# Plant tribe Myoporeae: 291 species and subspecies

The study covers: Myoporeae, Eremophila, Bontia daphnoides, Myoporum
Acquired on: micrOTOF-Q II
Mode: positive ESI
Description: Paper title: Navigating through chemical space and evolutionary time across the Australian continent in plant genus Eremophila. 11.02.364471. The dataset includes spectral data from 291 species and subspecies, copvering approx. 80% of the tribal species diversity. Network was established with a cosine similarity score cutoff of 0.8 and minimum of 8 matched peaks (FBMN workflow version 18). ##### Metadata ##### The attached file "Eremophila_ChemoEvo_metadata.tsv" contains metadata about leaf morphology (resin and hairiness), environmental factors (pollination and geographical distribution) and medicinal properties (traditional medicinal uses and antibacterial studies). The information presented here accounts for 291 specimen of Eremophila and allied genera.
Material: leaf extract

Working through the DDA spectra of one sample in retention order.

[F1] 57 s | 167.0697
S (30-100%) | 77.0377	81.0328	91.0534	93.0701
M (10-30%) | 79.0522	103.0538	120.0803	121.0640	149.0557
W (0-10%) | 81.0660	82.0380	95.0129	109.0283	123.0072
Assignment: Precursor ion composition C9H11O3+; no structure assigned.
Annotated peaks: 77.0377 = C6H5+ (C3H6O3 lost); 81.0328 = C5H5O+ (C4H6O2 lost); 91.0534 = C7H7+ (C2H4O3 lost); 93.0701 = C7H9+ (C2H2O3 lost); 95.0129 = C5H3O2+ (C4H8O lost); 103.0538 = C8H7+ (CH2O2 + H2O lost); 109.0283 = C6H5O2+ (C3H6O lost); 121.0640 = C8H9O+ (CH2O2 lost)

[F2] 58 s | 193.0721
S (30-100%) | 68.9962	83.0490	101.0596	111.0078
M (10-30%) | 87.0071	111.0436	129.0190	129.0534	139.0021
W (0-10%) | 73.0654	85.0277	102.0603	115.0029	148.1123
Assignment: Likely formula C7H12O6 ([M+H]+, ion C7H13O6+). Confidence 0.97.
Annotated peaks: 68.9962 = C3HO2+; 73.0654 = C4H9O+; 83.0490 = C5H7O+; 85.0277 = C4H5O2+; 87.0071 = C3H3O3+; 101.0596 = C5H9O2+ (C2H4O4 lost); 111.0078 = C5H3O3+ (C2H10O3 lost); 111.0436 = C6H7O2+ (CH6O4 lost); 115.0029 = C4H3O4+ (C3H10O2 lost); 129.0190 = C5H5O4+ (C2H8O2 lost); 129.0534 = C6H9O3+ (CH2O2 + H2O lost)

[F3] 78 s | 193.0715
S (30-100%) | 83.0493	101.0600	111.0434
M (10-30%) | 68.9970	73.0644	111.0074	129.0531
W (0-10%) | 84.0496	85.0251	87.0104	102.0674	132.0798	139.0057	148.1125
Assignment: Likely formula C7H12O6 ([M+H]+, ion C7H13O6+). Confidence 0.98.
Annotated peaks: 68.9970 = C3HO2+; 73.0644 = C4H9O+; 83.0493 = C5H7O+; 101.0600 = C5H9O2+ (C2H4O4 lost); 111.0074 = C5H3O3+ (C2H10O3 lost); 111.0434 = C6H7O2+ (CH6O4 lost); 129.0531 = C6H9O3+ (CH2O2 + H2O lost)

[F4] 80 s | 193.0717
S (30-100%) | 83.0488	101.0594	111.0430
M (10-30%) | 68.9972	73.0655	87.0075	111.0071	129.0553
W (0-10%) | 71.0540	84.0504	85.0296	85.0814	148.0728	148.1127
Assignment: Likely formula C7H12O6 ([M+H]+, ion C7H13O6+). Confidence 0.98.
Annotated peaks: 68.9972 = C3HO2+; 73.0655 = C4H9O+; 83.0488 = C5H7O+; 87.0075 = C3H3O3+; 101.0594 = C5H9O2+ (C2H4O4 lost); 111.0071 = C5H3O3+ (C2H10O3 lost); 111.0430 = C6H7O2+ (CH6O4 lost); 129.0553 = C6H9O3+ (CH2O2 + H2O lost)

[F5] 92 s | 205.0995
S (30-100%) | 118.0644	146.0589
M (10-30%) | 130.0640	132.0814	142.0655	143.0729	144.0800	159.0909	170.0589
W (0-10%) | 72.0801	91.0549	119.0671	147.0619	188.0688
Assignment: Composition C11H13N2O2+; not identified further. Likely class: Indoles and derivatives. Confidence 1.00.
Annotated peaks: 91.0549 = C7H7+; 118.0644 = C8H8N+ (C3H5NO2 lost); 130.0640 = C9H8N+ (C2H5NO2 lost); 132.0814 = C9H10N+ (C2H3NO2 lost); 142.0655 = C10H8N+ (CH5NO2 lost); 144.0800 = C10H10N+ (CH3NO2 lost); 146.0589 = C9H8NO+ (C2H5NO lost); 159.0909 = C10H11N2+ (CH2O2 lost); 170.0589 = C11H8NO+ (H2O + NH3 lost); 188.0688 = C11H10NO2+ (NH3 lost)

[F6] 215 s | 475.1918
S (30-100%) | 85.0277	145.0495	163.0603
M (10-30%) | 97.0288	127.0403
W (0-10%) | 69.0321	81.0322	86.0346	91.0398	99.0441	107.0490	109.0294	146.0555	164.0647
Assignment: Putatively amygdalin (C20H27NO11, [M+NH4]+): N#CC(OC1OC(COC2OC(CO)C(O)C(O)C2O)C(O)C(O)C1O)c1ccccc1 A positional isomer or stereoisomer could give the same spectrum. Class: Organic oxygen compounds > Organooxygen compounds.
Annotated peaks: 69.0321 = C4H5O+; 85.0277 = C4H5O2+; 91.0398 = C3H7O3+; 97.0288 = C5H5O2+; 99.0441 = C5H7O2+; 107.0490 = C7H7O+; 109.0294 = C6H5O2+; 145.0495 = C6H9O4+; 163.0603 = C6H11O5+

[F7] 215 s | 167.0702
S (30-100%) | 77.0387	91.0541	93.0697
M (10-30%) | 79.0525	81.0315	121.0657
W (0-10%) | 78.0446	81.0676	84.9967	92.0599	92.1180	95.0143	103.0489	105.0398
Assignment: Composition C9H11O3+; not identified further. Confidence 1.00.
Annotated peaks: 77.0387 = C6H5+ (C3H6O3 lost); 79.0525 = C6H7+ (C3H4O3 lost); 91.0541 = C7H7+ (C2H4O3 lost); 93.0697 = C7H9+ (C2H2O3 lost); 121.0657 = C8H9O+ (CH2O2 lost)
Structure candidates for C9H10O3 [M+H]+, most likely first: 5-(furan-3-yl)-4-methyloxolan-2-one, CC1CC(=O)OC1c1ccoc1 0.19; 5-(furan-2-yl)-4-methyloxolan-2-one, CC1CC(=O)OC1c1ccco1 0.04; not listed 0.77

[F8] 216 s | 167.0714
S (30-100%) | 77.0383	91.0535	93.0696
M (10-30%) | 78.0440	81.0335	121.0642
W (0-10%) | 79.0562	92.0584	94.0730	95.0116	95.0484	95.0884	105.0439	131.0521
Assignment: Composition C9H11O3+; not identified further. Confidence 1.00.
Annotated peaks: 77.0383 = C6H5+ (C3H6O3 lost); 81.0335 = C5H5O+ (C4H6O2 lost); 91.0535 = C7H7+ (C2H4O3 lost); 93.0696 = C7H9+ (C2H2O3 lost); 95.0116 = C5H3O2+ (C4H8O lost); 95.0484 = C6H7O+ (C3H4O2 lost); 121.0642 = C8H9O+ (CH2O2 lost)
Structure candidates for C9H10O3 [M+H]+, most likely first: 5-(furan-3-yl)-4-methyloxolan-2-one, CC1CC(=O)OC1c1ccoc1 0.20; 5-(furan-2-yl)-4-methyloxolan-2-one, CC1CC(=O)OC1c1ccco1 0.04; not listed 0.76

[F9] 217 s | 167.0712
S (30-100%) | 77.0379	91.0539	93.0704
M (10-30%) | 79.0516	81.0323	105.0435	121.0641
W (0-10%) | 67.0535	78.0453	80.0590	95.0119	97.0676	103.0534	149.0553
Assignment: Composition C9H11O3+; not identified further. Confidence 1.00.
Annotated peaks: 67.0535 = C5H7+; 77.0379 = C6H5+ (C3H6O3 lost); 81.0323 = C5H5O+ (C4H6O2 lost); 91.0539 = C7H7+ (C2H4O3 lost); 93.0704 = C7H9+ (C2H2O3 lost); 95.0119 = C5H3O2+ (C4H8O lost); 103.0534 = C8H7+ (CH2O2 + H2O lost); 121.0641 = C8H9O+ (CH2O2 lost)

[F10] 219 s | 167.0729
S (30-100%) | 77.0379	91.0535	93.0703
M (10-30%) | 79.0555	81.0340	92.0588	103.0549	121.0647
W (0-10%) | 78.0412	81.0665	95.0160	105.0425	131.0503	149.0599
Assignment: Composition C9H11O3+; not identified further. Confidence 1.00.
Annotated peaks: 77.0379 = C6H5+ (C3H6O3 lost); 79.0555 = C6H7+ (C3H4O3 lost); 81.0340 = C5H5O+ (C4H6O2 lost); 91.0535 = C7H7+ (C2H4O3 lost); 93.0703 = C7H9+ (C2H2O3 lost); 103.0549 = C8H7+ (CH2O2 + H2O lost); 121.0647 = C8H9O+ (CH2O2 lost); 131.0503 = C9H7O+ (2 H2O lost); 149.0599 = C9H9O2+ (H2O lost)
Structure candidates for C9H10O3 [M+H]+, most likely first: 5-(furan-3-yl)-4-methyloxolan-2-one, CC1CC(=O)OC1c1ccoc1 0.20; 5-(furan-2-yl)-4-methyloxolan-2-one, CC1CC(=O)OC1c1ccco1 0.04; not listed 0.76

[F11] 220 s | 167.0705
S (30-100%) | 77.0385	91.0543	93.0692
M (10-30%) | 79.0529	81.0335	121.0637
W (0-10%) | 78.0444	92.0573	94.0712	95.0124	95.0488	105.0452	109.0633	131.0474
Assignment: Composition C9H11O3+; not identified further. Confidence 1.00.
Annotated peaks: 77.0385 = C6H5+ (C3H6O3 lost); 79.0529 = C6H7+ (C3H4O3 lost); 81.0335 = C5H5O+ (C4H6O2 lost); 91.0543 = C7H7+ (C2H4O3 lost); 93.0692 = C7H9+ (C2H2O3 lost); 95.0124 = C5H3O2+ (C4H8O lost); 95.0488 = C6H7O+ (C3H4O2 lost); 109.0633 = C7H9O+ (C2H2O2 lost); 121.0637 = C8H9O+ (CH2O2 lost); 131.0474 = C9H7O+ (2 H2O lost)

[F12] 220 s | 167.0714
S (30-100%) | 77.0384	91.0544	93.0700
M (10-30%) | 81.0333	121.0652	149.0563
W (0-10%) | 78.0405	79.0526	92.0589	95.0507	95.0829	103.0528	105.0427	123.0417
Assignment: Composition C9H11O3+; not identified further. Confidence 1.00.
Annotated peaks: 77.0384 = C6H5+ (C3H6O3 lost); 79.0526 = C6H7+ (C3H4O3 lost); 81.0333 = C5H5O+ (C4H6O2 lost); 91.0544 = C7H7+ (C2H4O3 lost); 93.0700 = C7H9+ (C2H2O3 lost); 103.0528 = C8H7+ (CH2O2 + H2O lost); 121.0652 = C8H9O+ (CH2O2 lost)

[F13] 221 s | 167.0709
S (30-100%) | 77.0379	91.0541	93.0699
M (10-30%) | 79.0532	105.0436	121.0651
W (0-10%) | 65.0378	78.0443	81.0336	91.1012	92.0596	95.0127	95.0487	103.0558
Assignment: Composition C9H11O3+; not identified further. Confidence 1.00.
Annotated peaks: 65.0378 = C5H5+; 77.0379 = C6H5+ (C3H6O3 lost); 79.0532 = C6H7+ (C3H4O3 lost); 81.0336 = C5H5O+ (C4H6O2 lost); 91.0541 = C7H7+ (C2H4O3 lost); 93.0699 = C7H9+ (C2H2O3 lost); 95.0127 = C5H3O2+ (C4H8O lost); 95.0487 = C6H7O+ (C3H4O2 lost); 121.0651 = C8H9O+ (CH2O2 lost)

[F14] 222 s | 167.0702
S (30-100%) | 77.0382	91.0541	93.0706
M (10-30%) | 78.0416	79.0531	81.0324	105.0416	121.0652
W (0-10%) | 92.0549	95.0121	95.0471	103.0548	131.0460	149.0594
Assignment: Composition C9H11O3+; not identified further. Confidence 1.00.
Annotated peaks: 77.0382 = C6H5+ (C3H6O3 lost); 79.0531 = C6H7+ (C3H4O3 lost); 81.0324 = C5H5O+ (C4H6O2 lost); 91.0541 = C7H7+ (C2H4O3 lost); 93.0706 = C7H9+ (C2H2O3 lost); 95.0121 = C5H3O2+ (C4H8O lost); 103.0548 = C8H7+ (CH2O2 + H2O lost); 121.0652 = C8H9O+ (CH2O2 lost); 149.0594 = C9H9O2+ (H2O lost)

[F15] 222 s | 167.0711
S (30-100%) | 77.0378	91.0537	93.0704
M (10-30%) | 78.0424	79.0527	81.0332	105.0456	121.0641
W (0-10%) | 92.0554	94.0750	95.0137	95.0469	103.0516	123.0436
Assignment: Composition C9H11O3+; not identified further. Confidence 1.00.
Annotated peaks: 77.0378 = C6H5+ (C3H6O3 lost); 79.0527 = C6H7+ (C3H4O3 lost); 81.0332 = C5H5O+ (C4H6O2 lost); 91.0537 = C7H7+ (C2H4O3 lost); 93.0704 = C7H9+ (C2H2O3 lost); 95.0137 = C5H3O2+ (C4H8O lost); 121.0641 = C8H9O+ (CH2O2 lost); 123.0436 = C7H7O2+ (C2H4O lost)

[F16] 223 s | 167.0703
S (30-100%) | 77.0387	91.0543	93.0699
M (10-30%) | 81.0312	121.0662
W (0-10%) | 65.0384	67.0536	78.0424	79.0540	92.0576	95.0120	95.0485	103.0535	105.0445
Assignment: Composition C9H11O3+; not identified further. Confidence 1.00.
Annotated peaks: 65.0384 = C5H5+; 67.0536 = C5H7+; 77.0387 = C6H5+ (C3H6O3 lost); 79.0540 = C6H7+ (C3H4O3 lost); 91.0543 = C7H7+ (C2H4O3 lost); 93.0699 = C7H9+ (C2H2O3 lost); 95.0120 = C5H3O2+ (C4H8O lost); 95.0485 = C6H7O+ (C3H4O2 lost); 103.0535 = C8H7+ (CH2O2 + H2O lost)
Structure candidates for C9H10O3 [M+H]+, most likely first: 5-(furan-3-yl)-4-methyloxolan-2-one, CC1CC(=O)OC1c1ccoc1 0.20; 5-(furan-2-yl)-4-methyloxolan-2-one, CC1CC(=O)OC1c1ccco1 0.04; not listed 0.76

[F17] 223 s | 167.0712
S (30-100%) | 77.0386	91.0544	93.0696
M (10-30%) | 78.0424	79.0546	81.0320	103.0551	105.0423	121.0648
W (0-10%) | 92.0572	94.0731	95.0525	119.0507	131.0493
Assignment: Composition C9H11O3+; not identified further. Confidence 1.00.
Annotated peaks: 77.0386 = C6H5+ (C3H6O3 lost); 79.0546 = C6H7+ (C3H4O3 lost); 81.0320 = C5H5O+ (C4H6O2 lost); 91.0544 = C7H7+ (C2H4O3 lost); 93.0696 = C7H9+ (C2H2O3 lost); 103.0551 = C8H7+ (CH2O2 + H2O lost); 121.0648 = C8H9O+ (CH2O2 lost); 131.0493 = C9H7O+ (2 H2O lost)

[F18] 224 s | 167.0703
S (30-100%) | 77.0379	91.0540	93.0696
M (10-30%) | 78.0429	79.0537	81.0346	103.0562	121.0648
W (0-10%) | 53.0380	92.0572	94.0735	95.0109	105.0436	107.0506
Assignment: Composition C9H11O3+; not identified further. Confidence 1.00.
Annotated peaks: 53.0380 = C4H5+; 77.0379 = C6H5+ (C3H6O3 lost); 79.0537 = C6H7+ (C3H4O3 lost); 81.0346 = C5H5O+ (C4H6O2 lost); 91.0540 = C7H7+ (C2H4O3 lost); 93.0696 = C7H9+ (C2H2O3 lost); 121.0648 = C8H9O+ (CH2O2 lost)

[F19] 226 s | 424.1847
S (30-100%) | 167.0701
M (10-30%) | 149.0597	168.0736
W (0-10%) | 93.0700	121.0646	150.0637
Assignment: Composition C17H30NO11+; not identified further. Likely class: Prenol lipids. Confidence 0.99.
Annotated peaks: 93.0700 = C7H9+; 121.0646 = C8H9O+; 149.0597 = C9H9O2+; 167.0701 = C9H11O3+

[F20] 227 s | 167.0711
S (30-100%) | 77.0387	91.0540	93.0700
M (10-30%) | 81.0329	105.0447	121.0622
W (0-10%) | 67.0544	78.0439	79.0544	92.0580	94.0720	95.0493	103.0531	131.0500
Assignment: Composition C9H11O3+; not identified further. Confidence 1.00.
Annotated peaks: 67.0544 = C5H7+; 77.0387 = C6H5+ (C3H6O3 lost); 79.0544 = C6H7+ (C3H4O3 lost); 81.0329 = C5H5O+ (C4H6O2 lost); 91.0540 = C7H7+ (C2H4O3 lost); 93.0700 = C7H9+ (C2H2O3 lost); 95.0493 = C6H7O+ (C3H4O2 lost); 103.0531 = C8H7+ (CH2O2 + H2O lost); 131.0500 = C9H7O+ (2 H2O lost)

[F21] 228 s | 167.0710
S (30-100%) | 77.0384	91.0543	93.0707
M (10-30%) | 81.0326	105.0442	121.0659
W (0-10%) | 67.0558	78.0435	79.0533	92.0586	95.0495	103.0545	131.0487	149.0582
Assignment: Composition C9H11O3+; not identified further. Confidence 1.00.
Annotated peaks: 77.0384 = C6H5+ (C3H6O3 lost); 79.0533 = C6H7+ (C3H4O3 lost); 81.0326 = C5H5O+ (C4H6O2 lost); 91.0543 = C7H7+ (C2H4O3 lost); 93.0707 = C7H9+ (C2H2O3 lost); 95.0495 = C6H7O+ (C3H4O2 lost); 103.0545 = C8H7+ (CH2O2 + H2O lost); 121.0659 = C8H9O+ (CH2O2 lost); 131.0487 = C9H7O+ (2 H2O lost); 149.0582 = C9H9O2+ (H2O lost)

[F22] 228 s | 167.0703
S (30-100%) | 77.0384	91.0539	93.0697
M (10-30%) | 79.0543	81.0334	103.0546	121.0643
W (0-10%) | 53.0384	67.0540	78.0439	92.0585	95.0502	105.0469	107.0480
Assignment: Composition C9H11O3+; not identified further. Confidence 1.00. Possibly an in-source product of F19.
Annotated peaks: 53.0384 = C4H5+; 67.0540 = C5H7+; 77.0384 = C6H5+ (C3H6O3 lost); 79.0543 = C6H7+ (C3H4O3 lost); 81.0334 = C5H5O+ (C4H6O2 lost); 91.0539 = C7H7+ (C2H4O3 lost); 93.0697 = C7H9+ (C2H2O3 lost); 95.0502 = C6H7O+ (C3H4O2 lost); 103.0546 = C8H7+ (CH2O2 + H2O lost); 107.0480 = C7H7O+ (C2H4O2 lost); 121.0643 = C8H9O+ (CH2O2 lost)

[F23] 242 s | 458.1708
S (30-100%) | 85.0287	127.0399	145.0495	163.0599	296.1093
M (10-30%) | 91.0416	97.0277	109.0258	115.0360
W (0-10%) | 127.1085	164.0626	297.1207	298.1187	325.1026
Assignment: [M+H]+ of C20H27NO11: amygdalin, N#CC(OC1OC(COC2OC(CO)C(O)C(O)C2O)C(O)C(O)C1O)c1ccccc1, or an isomer much like it. Likely class: Organooxygen compounds. Confidence 0.96.
Annotated peaks: 85.0287 = C4H5O2+; 97.0277 = C5H5O2+; 127.0399 = C6H7O3+; 145.0495 = C6H9O4+; 163.0599 = C6H11O5+
Structure candidates for C20H27NO11 [M+H]+, most likely first: amygdalin, N#CC(OC1OC(COC2OC(CO)C(O)C(O)C2O)C(O)C(O)C1O)c1ccccc1 0.16; not listed 0.84

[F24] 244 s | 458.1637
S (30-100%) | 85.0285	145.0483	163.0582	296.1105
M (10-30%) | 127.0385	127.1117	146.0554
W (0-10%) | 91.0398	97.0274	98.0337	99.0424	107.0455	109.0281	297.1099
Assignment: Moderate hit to amygdalin, N#CC(OC1OC(COC2OC(CO)C(O)C(O)C2O)C(O)C(O)C1O)c1ccccc1; C20H27NO11 as [M+H]+. The formula is firmer than the structure. Compound class: Organic oxygen compounds > Organooxygen compounds.
Annotated peaks: 85.0285 = C4H5O2+; 91.0398 = C3H7O3+; 97.0274 = C5H5O2+; 99.0424 = C5H7O2+; 109.0281 = C6H5O2+; 127.0385 = C6H7O3+; 145.0483 = C6H9O4+; 163.0582 = C6H11O5+; 296.1105 = C14H18NO6+

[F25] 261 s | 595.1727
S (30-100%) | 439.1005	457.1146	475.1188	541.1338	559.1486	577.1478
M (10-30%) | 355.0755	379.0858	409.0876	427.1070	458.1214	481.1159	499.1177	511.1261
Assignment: Composition C27H31O15+; not identified further. Confidence 1.00.
Annotated peaks: 379.0858 = C14H19O12+; 427.1070 = C15H23O14+; 475.1188 = C23H23O11+; 499.1177 = C25H23O11+ (C2H8O4 lost); 511.1261 = C26H23O11+ (CH8O4 lost); 541.1338 = C27H25O12+ (3 H2O lost); 559.1486 = C27H27O13+ (2 H2O lost)

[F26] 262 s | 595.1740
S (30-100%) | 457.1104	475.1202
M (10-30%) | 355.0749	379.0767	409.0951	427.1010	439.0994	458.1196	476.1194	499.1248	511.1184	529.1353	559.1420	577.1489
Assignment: Composition C27H31O15+; not identified further. Confidence 1.00.
Annotated peaks: 409.0951 = C15H21O13+; 427.1010 = C22H19O9+; 457.1104 = C23H21O10+; 475.1202 = C23H23O11+; 499.1248 = C25H23O11+ (C2H8O4 lost); 511.1184 = C26H23O11+ (CH8O4 lost); 529.1353 = C26H25O12+ (CH6O3 lost); 559.1420 = C27H27O13+ (2 H2O lost); 577.1489 = C27H29O14+ (H2O lost)

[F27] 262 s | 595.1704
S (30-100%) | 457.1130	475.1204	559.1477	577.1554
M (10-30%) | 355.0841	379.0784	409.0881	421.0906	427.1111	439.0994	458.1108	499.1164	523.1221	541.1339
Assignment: Composition C27H31O15+; not identified further. Confidence 1.00.
Annotated peaks: 355.0841 = C12H19O12+; 427.1111 = C15H23O14+; 457.1130 = C23H21O10+; 475.1204 = C23H23O11+; 523.1221 = C27H23O11+ (H8O4 lost); 541.1339 = C27H25O12+ (3 H2O lost); 559.1477 = C27H27O13+ (2 H2O lost); 577.1554 = C27H29O14+ (H2O lost)

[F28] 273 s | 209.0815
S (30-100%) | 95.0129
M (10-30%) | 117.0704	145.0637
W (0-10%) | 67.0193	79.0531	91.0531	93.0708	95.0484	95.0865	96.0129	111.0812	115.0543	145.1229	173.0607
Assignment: Composition C11H13O4+; not identified further. Confidence 1.00.
Annotated peaks: 79.0531 = C6H7+; 91.0531 = C7H7+; 93.0708 = C7H9+; 95.0129 = C5H3O2+; 95.0484 = C6H7O+; 117.0704 = C9H9+ (C2H4O4 lost); 145.0637 = C10H9O+ (CH2O2 + H2O lost); 173.0607 = C11H9O2+ (2 H2O lost)

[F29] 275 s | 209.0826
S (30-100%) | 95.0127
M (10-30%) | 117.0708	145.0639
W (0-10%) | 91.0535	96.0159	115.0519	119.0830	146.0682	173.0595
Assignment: Composition C11H13O4+; not identified further. Confidence 1.00.
Annotated peaks: 91.0535 = C7H7+; 95.0127 = C5H3O2+; 117.0708 = C9H9+ (C2H4O4 lost); 145.0639 = C10H9O+ (CH2O2 + H2O lost); 173.0595 = C11H9O2+ (2 H2O lost)

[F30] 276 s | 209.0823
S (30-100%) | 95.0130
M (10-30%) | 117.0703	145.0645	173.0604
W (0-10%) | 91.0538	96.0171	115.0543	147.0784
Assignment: Composition C11H13O4+; not identified further. Confidence 1.00.
Annotated peaks: 91.0538 = C7H7+; 95.0130 = C5H3O2+; 115.0543 = C9H7+ (C2H6O4 lost); 117.0703 = C9H9+ (C2H4O4 lost); 145.0645 = C10H9O+ (CH2O2 + H2O lost); 173.0604 = C11H9O2+ (2 H2O lost)

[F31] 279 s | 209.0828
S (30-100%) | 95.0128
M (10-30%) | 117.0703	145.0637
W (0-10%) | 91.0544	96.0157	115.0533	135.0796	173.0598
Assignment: Composition C11H13O4+; not identified further. Confidence 1.00.
Annotated peaks: 91.0544 = C7H7+; 95.0128 = C5H3O2+; 115.0533 = C9H7+ (C2H6O4 lost); 117.0703 = C9H9+ (C2H4O4 lost); 145.0637 = C10H9O+ (CH2O2 + H2O lost); 173.0598 = C11H9O2+ (2 H2O lost)

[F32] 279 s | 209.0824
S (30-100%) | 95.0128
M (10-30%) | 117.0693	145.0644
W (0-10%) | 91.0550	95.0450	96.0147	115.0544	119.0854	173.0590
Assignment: Composition C11H13O4+; not identified further. Confidence 1.00.
Annotated peaks: 91.0550 = C7H7+; 95.0128 = C5H3O2+; 115.0544 = C9H7+ (C2H6O4 lost); 117.0693 = C9H9+ (C2H4O4 lost); 145.0644 = C10H9O+ (CH2O2 + H2O lost); 173.0590 = C11H9O2+ (2 H2O lost)

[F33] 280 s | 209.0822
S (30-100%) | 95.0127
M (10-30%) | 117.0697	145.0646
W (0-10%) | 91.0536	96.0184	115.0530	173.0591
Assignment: Composition C11H13O4+; not identified further. Confidence 1.00.
Annotated peaks: 91.0536 = C7H7+; 95.0127 = C5H3O2+; 115.0530 = C9H7+ (C2H6O4 lost); 117.0697 = C9H9+ (C2H4O4 lost); 145.0646 = C10H9O+ (CH2O2 + H2O lost); 173.0591 = C11H9O2+ (2 H2O lost)
